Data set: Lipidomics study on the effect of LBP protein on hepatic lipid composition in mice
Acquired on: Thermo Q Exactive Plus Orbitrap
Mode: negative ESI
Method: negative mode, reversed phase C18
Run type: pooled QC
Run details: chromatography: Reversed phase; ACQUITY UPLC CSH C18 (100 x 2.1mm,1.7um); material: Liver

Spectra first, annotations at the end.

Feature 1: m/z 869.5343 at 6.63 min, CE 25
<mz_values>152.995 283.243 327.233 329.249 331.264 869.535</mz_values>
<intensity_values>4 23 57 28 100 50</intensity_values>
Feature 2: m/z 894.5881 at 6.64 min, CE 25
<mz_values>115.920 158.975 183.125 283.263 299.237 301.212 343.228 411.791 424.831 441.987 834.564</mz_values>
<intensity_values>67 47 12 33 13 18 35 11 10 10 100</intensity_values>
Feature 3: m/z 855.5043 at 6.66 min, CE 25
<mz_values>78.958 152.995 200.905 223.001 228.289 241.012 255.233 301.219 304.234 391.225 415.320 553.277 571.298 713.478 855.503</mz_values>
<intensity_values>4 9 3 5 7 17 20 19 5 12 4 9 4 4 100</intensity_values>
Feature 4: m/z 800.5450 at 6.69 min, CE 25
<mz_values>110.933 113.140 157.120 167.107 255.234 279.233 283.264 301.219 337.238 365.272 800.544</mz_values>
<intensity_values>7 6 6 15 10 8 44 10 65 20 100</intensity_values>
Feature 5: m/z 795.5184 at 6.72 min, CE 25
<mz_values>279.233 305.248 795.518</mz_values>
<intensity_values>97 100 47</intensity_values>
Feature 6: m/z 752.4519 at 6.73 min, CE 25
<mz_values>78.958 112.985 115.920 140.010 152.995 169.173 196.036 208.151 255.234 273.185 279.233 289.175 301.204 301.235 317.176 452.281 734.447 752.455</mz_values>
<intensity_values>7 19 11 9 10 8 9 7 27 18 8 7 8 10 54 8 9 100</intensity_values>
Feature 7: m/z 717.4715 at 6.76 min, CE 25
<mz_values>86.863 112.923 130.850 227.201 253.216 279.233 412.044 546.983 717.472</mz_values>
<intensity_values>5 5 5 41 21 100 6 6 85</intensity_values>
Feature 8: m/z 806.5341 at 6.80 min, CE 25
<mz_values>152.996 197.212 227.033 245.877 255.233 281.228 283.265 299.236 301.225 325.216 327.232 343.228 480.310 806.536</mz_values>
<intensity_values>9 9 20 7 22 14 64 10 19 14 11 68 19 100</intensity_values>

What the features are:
1 (869.5343): Level 3: PG 44:10 | C50H79O10P | [M-H]-.
Peak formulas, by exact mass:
- m/z 869.535 C50H78O10P- precursor
- m/z 331.264 C22H35O2-
- m/z 329.249 C22H33O2-
- m/z 327.233 C22H31O2-
- m/z 283.243 C21H31-
- m/z 152.995 C3H6O5P-
2 (894.5881): [M+HCOO]- of PC 40:6;O, C48H84NO9P.
Peak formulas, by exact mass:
- m/z 834.564 C47H81NO9P- (loss of C2H4O2)
- m/z 343.228 C22H31O3-
- m/z 299.237 C21H31O-
- m/z 283.263 C18H35O2-
3 (855.5043): Head-group and chain ions give phosphatidylinositol: PI 16:0_20:5, C45H77O13P, [M-H]-.
Peak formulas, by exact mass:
- m/z 855.503 C45H76O13P- precursor
- m/z 553.277 C25H46O11P-
- m/z 391.225 C19H36O6P-
- m/z 255.233 C16H31O2-
- m/z 241.012 C6H10O8P-
- m/z 223.001 C6H8O7P-
- m/z 152.995 C3H6O5P-
4 (800.5450): Likely formula C43H80NO10P ([M-H]-, ion C43H79NO10P-). Class: Glycerophospholipids.
Peak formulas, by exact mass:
- m/z 800.544 C43H79NO10P- precursor
- m/z 365.272 C25H35NO-•
- m/z 337.238 C20H33O4-
- m/z 283.264 C18H35O2-
- m/z 279.233 C18H31O2-
- m/z 255.234 C16H31O2-
- m/z 167.107 C10H15O2-
5 (795.5184): Level 3: PG 18:2_20:3 | C44H77O10P | [M-H]-.
Peak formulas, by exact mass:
- m/z 795.518 C44H76O10P- precursor
- m/z 305.248 C20H33O2-
- m/z 279.233 C18H31O2-
6 (752.4519): Likely formula C40H68NO10P ([M-H]-, ion C40H67NO10P-). Confidence 0.91.
Peak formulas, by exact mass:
- m/z 752.455 C40H67NO10P- precursor
- m/z 452.281 C28H38NO4-
- m/z 317.176 C19H25O4-
- m/z 301.204 C19H27NO2-•
- m/z 279.233 C18H31O2-
- m/z 273.185 C18H25O2-
- m/z 255.234 C16H31O2-
- m/z 140.010 C6H4O4-•
- m/z 78.958 O3P-
7 (717.4715): Likely formula C38H71O10P ([M-H]-, ion C38H70O10P-). Class: Glycerophospholipids.
Peak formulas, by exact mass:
- m/z 717.472 C38H70O10P- precursor
- m/z 279.233 C18H31O2-
- m/z 253.216 C16H29O2-
- m/z 227.201 C14H27O2-
8 (806.5341): Ion formula C45H77NO9P-; adduct and structure open. Confidence 1.00.
Peak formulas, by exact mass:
- m/z 806.536 C45H77NO9P- precursor
- m/z 480.310 C23H47NO7P-
- m/z 343.228 C22H31O3-
- m/z 283.265 C18H35O2-
- m/z 281.228 C21H29-
- m/z 255.233 C16H31O2-
- m/z 227.033 C6H12O7P-
- m/z 152.996 C3H6O5P-
